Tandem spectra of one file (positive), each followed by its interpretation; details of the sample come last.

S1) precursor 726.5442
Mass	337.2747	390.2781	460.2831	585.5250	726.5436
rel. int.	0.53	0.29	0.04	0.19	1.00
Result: [M+H]+ of PE O-36:4, C41H76NO7P. (p = 0.99). RT = 400 s.
Peak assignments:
  m/z 726.5436 C41H77NO7P+ precursor
  m/z 585.5250 C39H69O3+
  m/z 460.2831 C23H43NO6P+
  m/z 337.2747 C21H37O3+

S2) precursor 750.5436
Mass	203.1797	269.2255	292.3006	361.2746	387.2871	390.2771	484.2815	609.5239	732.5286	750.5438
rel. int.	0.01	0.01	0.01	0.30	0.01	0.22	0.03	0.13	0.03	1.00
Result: Ion C43H77NO7P+, likely [M+H]+ of C43H76NO7P; structure open. Likely class: Glycerophospholipids. (p = 0.99). RT = 400 s.
Peak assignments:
  m/z 750.5438 C43H77NO7P+ precursor
  m/z 732.5286 C43H75NO6P+
  m/z 484.2815 C25H43NO6P+
  m/z 387.2871 C25H39O3+
  m/z 361.2746 C23H37O3+
  m/z 292.3006 C20H38N+
  m/z 269.2255 C20H29+
  m/z 203.1797 C15H23+

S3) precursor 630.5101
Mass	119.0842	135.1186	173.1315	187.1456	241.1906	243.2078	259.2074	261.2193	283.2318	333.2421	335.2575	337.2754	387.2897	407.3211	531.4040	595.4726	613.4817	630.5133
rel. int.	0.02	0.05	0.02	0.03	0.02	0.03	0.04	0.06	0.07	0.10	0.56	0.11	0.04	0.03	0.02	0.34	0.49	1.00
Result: Level 3: DG 18:3_18:3 | C39H64O5 | [M+NH4]+. RT = 384 s.
Peak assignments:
  m/z 630.5133 C39H68NO5+ precursor
  m/z 613.4817 C39H65O5+
  m/z 595.4726 C39H63O4+
  m/z 531.4040 C33H55O5+
  m/z 387.2897 C25H39O3+
  m/z 337.2754 C21H37O3+
  m/z 335.2575 C21H35O3+
  m/z 333.2421 C21H33O3+
  m/z 259.2074 C18H27O+
  m/z 173.1315 C13H17+

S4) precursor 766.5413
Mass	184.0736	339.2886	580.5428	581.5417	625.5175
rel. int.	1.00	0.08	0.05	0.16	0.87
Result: Ion formula C43H77NO8P+; adduct and structure open. (p = 1.00). RT = 382 s.
Peak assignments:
  m/z 339.2886 C21H39O3+
  m/z 184.0736 C5H15NO4P+

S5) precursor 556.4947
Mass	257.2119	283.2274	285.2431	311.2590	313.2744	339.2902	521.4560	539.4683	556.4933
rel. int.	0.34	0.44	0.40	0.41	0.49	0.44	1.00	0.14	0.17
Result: diacylglycerol; DG 30:1; C33H62O5; [M+NH4]+. Sum composition; the individual chains are not resolved. RT = 403 s.
Peak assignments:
  m/z 556.4933 C33H66NO5+ precursor
  m/z 539.4683 C33H63O5+
  m/z 521.4560 C33H61O4+
  m/z 339.2902 C21H39O3+
  m/z 313.2744 C19H37O3+
  m/z 311.2590 C19H35O3+
  m/z 285.2431 C17H33O3+
  m/z 283.2274 C17H31O3+
  m/z 257.2119 C15H29O3+

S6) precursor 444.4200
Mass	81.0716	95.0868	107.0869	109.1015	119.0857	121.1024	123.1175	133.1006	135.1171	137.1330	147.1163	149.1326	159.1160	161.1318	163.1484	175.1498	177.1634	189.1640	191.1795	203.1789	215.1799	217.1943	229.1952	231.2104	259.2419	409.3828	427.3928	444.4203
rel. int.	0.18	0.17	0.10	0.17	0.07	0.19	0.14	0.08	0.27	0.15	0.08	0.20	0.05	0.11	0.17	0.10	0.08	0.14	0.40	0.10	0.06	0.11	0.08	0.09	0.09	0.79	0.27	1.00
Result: Ion C30H54NO+, likely [M+NH4]+ of C30H50O; structure open. Likely class: Prenol lipids. (p = 0.87). RT = 396 s.
Peak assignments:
  m/z 444.4203 C30H54NO+ precursor
  m/z 427.3928 C30H51O+
  m/z 409.3828 C30H49+
  m/z 259.2419 C19H31+
  m/z 231.2104 C17H27+
  m/z 229.1952 C17H25+
  m/z 217.1943 C16H25+
  m/z 215.1799 C16H23+
  m/z 203.1789 C15H23+
  m/z 191.1795 C14H23+
  m/z 189.1640 C14H21+
  m/z 177.1634 C13H21+
  m/z 175.1498 C13H19+
  m/z 163.1484 C12H19+
  m/z 161.1318 C12H17+
  m/z 159.1160 C12H15+
  m/z 149.1326 C11H17+
  m/z 147.1163 C11H15+
  m/z 137.1330 C10H17+
  m/z 135.1171 C10H15+
  m/z 133.1006 C10H13+
  m/z 123.1175 C9H15+
  m/z 121.1024 C9H13+
  m/z 119.0857 C9H11+
  m/z 109.1015 C8H13+
  m/z 107.0869 C8H11+
  m/z 95.0868 C7H11+

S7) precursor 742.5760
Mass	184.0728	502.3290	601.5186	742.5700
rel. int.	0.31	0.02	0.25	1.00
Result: Level 3: PC O-34:3 | C42H80NO7P | [M+H]+. RT = 382 s.
Peak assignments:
  m/z 742.5700 C42H81NO7P+ precursor
  m/z 601.5186 C39H69O4+
  m/z 502.3290 C26H49NO6P+
  m/z 184.0728 C5H15NO4P+

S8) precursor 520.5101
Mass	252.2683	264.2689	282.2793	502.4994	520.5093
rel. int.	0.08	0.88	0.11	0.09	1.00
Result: Ion formula C34H66NO2+; adduct and structure open. Likely class: Sphingolipids. (p = 1.00). RT = 401 s.
Peak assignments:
  m/z 520.5093 C34H66NO2+ precursor
  m/z 502.4994 C34H64NO+
  m/z 282.2793 C18H36NO+
  m/z 264.2689 C18H34N+
  m/z 252.2683 C17H34N+

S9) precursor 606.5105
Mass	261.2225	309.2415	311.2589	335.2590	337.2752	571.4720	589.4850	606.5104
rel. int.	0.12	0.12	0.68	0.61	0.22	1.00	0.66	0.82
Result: Level 3: DG 16:1_18:3 | C37H64O5 | [M+NH4]+. RT = 399 s.
Peak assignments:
  m/z 606.5104 C37H68NO5+ precursor
  m/z 589.4850 C37H65O5+
  m/z 571.4720 C37H63O4+
  m/z 337.2752 C21H37O3+
  m/z 335.2590 C21H35O3+
  m/z 311.2589 C19H35O3+
  m/z 309.2415 C19H33O3+
  m/z 261.2225 C18H29O+

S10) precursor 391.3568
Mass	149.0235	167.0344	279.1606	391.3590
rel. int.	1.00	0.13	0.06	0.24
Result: Not annotated. RT = 383 s

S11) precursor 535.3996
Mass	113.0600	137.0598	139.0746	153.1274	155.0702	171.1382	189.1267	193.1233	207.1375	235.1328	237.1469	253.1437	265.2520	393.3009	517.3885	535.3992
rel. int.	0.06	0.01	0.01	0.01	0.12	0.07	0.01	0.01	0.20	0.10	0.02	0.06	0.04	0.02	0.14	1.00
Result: Ion formula probably C32H55O6+. (p = 0.90). RT = 389 s.
Peak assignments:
  m/z 535.3992 C32H55O6+ precursor
  m/z 517.3885 C32H53O5+
  m/z 393.3009 C24H41O4+
  m/z 265.2520 C18H33O+
  m/z 253.1437 C14H21O4+
  m/z 235.1328 C14H19O3+
  m/z 207.1375 C13H19O2+
  m/z 193.1233 C12H17O2+
  m/z 189.1267 C13H17O+
  m/z 171.1382 C10H19O2+
  m/z 155.0702 C8H11O3+
  m/z 153.1274 C10H17O+
  m/z 139.0746 C8H11O2+
  m/z 137.0598 C8H9O2+
  m/z 113.0600 C6H9O2+

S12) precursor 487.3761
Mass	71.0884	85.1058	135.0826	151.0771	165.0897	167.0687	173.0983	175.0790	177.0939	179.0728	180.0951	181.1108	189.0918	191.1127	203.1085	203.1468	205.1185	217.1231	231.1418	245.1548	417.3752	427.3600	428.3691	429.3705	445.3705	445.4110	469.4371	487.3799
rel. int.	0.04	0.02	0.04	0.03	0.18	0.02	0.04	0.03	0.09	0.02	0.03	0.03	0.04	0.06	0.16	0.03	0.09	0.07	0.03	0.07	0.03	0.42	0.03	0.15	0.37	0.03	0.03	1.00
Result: Ion formula C31H51O4+; adduct and structure open. (p = 1.00). RT = 396 s.
Peak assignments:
  m/z 487.3799 C31H51O4+ precursor
  m/z 445.3705 C29H49O3+
  m/z 429.3705 C29H49O2+
  m/z 427.3600 C29H47O2+
  m/z 417.3752 C28H49O2+
  m/z 245.1548 C16H21O2+
  m/z 217.1231 C14H17O2+
  m/z 203.1085 C13H15O2+
  m/z 189.0918 C12H13O2+

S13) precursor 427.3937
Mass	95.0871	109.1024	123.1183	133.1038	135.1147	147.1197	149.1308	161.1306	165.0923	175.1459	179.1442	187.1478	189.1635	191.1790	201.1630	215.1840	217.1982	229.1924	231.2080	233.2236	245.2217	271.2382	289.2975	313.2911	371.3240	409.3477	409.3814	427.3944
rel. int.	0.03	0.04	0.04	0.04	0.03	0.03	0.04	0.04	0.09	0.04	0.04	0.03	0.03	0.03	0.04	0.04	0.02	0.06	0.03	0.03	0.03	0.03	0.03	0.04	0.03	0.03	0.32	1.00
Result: Ion formula C30H51O+; adduct and structure open. (p = 1.00). RT = 396 s.
Peak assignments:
  m/z 427.3944 C30H51O+ precursor
  m/z 409.3814 C30H49+
  m/z 313.2911 C23H37+
  m/z 201.1630 C15H21+
  m/z 191.1790 C14H23+
  m/z 189.1635 C14H21+
  m/z 187.1478 C14H19+
  m/z 179.1442 C12H19O+
  m/z 123.1183 C9H15+
  m/z 109.1024 C8H13+
  m/z 95.0871 C7H11+
Structure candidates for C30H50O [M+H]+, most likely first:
  obtusifoliol, C=C(CCC(C)C1CCC2(C)C3=C(CCC12C)C1(C)CCC(O)C(C)C1CC3)C(C)C: 0.21
  Butyrospermol, CC(C)=CCCC(C)C1CCC2(C)C3=CCC4C(C)(C)C(O)CCC4(C)C3CCC12C: 0.05
  cycloeucalenol, C=C(CCC(C)C1CCC2(C)C3CCC4C(C)C(O)CCC45CC35CCC12C)C(C)C: 0.04
  other: 0.70

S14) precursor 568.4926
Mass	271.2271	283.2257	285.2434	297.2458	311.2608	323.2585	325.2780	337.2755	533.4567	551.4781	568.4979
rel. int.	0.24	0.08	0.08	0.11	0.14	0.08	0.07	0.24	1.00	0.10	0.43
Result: Level 3: DG 31:2 | C34H62O5 | [M+NH4]+. Only the total of carbons and double bonds is known. RT = 396 s.
Peak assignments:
  m/z 568.4979 C34H66NO5+ precursor
  m/z 533.4567 C34H61O4+
  m/z 337.2755 C21H37O3+
  m/z 323.2585 C20H35O3+
  m/z 285.2434 C17H33O3+
  m/z 283.2257 C17H31O3+
  m/z 271.2271 C16H31O3+

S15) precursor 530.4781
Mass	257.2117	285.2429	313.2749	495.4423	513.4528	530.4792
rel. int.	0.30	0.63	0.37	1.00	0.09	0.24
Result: Level 3: DG 28:0 | C31H60O5 | [M+NH4]+. Only the total of carbons and double bonds is known. RT = 396 s.
Peak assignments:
  m/z 530.4792 C31H64NO5+ precursor
  m/z 513.4528 C31H61O5+
  m/z 495.4423 C31H59O4+
  m/z 313.2749 C19H37O3+
  m/z 285.2429 C17H33O3+
  m/z 257.2117 C15H29O3+

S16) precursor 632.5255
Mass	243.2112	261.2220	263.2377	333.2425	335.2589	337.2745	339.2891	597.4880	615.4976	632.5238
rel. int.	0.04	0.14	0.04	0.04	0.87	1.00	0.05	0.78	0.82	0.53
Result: Level 3: DG 18:2_18:3 | C39H66O5 | [M+NH4]+. Double-bond positions are not determined. RT = 404 s.
Peak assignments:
  m/z 632.5238 C39H70NO5+ precursor
  m/z 615.4976 C39H67O5+
  m/z 597.4880 C39H65O4+
  m/z 339.2891 C21H39O3+
  m/z 337.2745 C21H37O3+
  m/z 335.2589 C21H35O3+
  m/z 333.2425 C21H33O3+
  m/z 263.2377 C18H31O+
  m/z 261.2220 C18H29O+
  m/z 243.2112 C18H27+

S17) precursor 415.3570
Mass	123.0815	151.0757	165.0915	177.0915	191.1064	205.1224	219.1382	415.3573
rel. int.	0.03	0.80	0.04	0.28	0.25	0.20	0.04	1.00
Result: Ion formula C28H47O2+; adduct and structure open. (p = 0.99). RT = 383 s.
Peak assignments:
  m/z 415.3573 C28H47O2+ precursor
  m/z 219.1382 C14H19O2+
  m/z 205.1224 C13H17O2+
  m/z 191.1064 C12H15O2+
  m/z 177.0915 C11H13O2+
  m/z 165.0915 C10H13O2+
  m/z 151.0757 C9H11O2+
  m/z 123.0815 C8H11O+

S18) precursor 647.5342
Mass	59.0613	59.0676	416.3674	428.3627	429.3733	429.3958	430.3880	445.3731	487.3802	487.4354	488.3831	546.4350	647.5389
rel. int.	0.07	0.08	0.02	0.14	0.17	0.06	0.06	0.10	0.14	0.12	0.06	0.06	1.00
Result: Ion formula C39H71N2O5+; adduct and structure open. This ion alone may not settle the call. (p = 0.94). RT = 400 s.
Peak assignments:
  m/z 647.5389 C39H71N2O5+ precursor
  m/z 487.4354 C29H59O5+
  m/z 487.3802 C31H51O4+
  m/z 430.3880 C25H52NO4+
  m/z 429.3958 C26H53O4+
  m/z 429.3733 C29H49O2+
  m/z 59.0613 C2H7N2+

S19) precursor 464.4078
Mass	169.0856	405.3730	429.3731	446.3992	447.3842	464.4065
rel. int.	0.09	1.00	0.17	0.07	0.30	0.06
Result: Ion formula C29H54NO3+; adduct and structure open. (p = 0.99). RT = 394 s.
Peak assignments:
  m/z 464.4065 C29H54NO3+ precursor
  m/z 447.3842 C29H51O3+
  m/z 446.3992 C29H52NO2+
  m/z 429.3731 C29H49O2+
  m/z 405.3730 C27H49O2+
  m/z 169.0856 C9H13O3+

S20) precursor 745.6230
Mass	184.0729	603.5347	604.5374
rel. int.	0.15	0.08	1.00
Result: Ion C42H86N2O6P+, likely [M+H]+ of C42H85N2O6P; structure open. Likely class: Sphingolipids. (p = 0.95). RT = 402 s.
Peak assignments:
  m/z 184.0729 C5H15NO4P+

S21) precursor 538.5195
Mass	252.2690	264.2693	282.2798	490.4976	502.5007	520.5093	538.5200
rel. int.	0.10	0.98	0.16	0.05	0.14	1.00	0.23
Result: Fragments are those of a ceramide. Mass fits Cer 18:1;O2/16:0, C34H67NO3, as [M+H]+. Double-bond positions are not determined. RT = 399 s.
Peak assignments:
  m/z 538.5200 C34H68NO3+ precursor
  m/z 520.5093 C34H66NO2+
  m/z 502.5007 C34H64NO+
  m/z 490.4976 C33H64NO+
  m/z 282.2798 C18H36NO+
  m/z 264.2693 C18H34N+
  m/z 252.2690 C17H34N+

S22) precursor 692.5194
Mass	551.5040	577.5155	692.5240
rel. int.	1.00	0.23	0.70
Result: Lipid: PE 32:0 (C37H74NO8P, [M+H]+). RT = 395 s.
Peak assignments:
  m/z 692.5240 C37H75NO8P+ precursor
  m/z 551.5040 C35H67O4+

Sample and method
Species: Homo sapiens
Run details: time: 7 days; method: positive ion mode; material: white adipose tissue; dose: 1 uM
Study: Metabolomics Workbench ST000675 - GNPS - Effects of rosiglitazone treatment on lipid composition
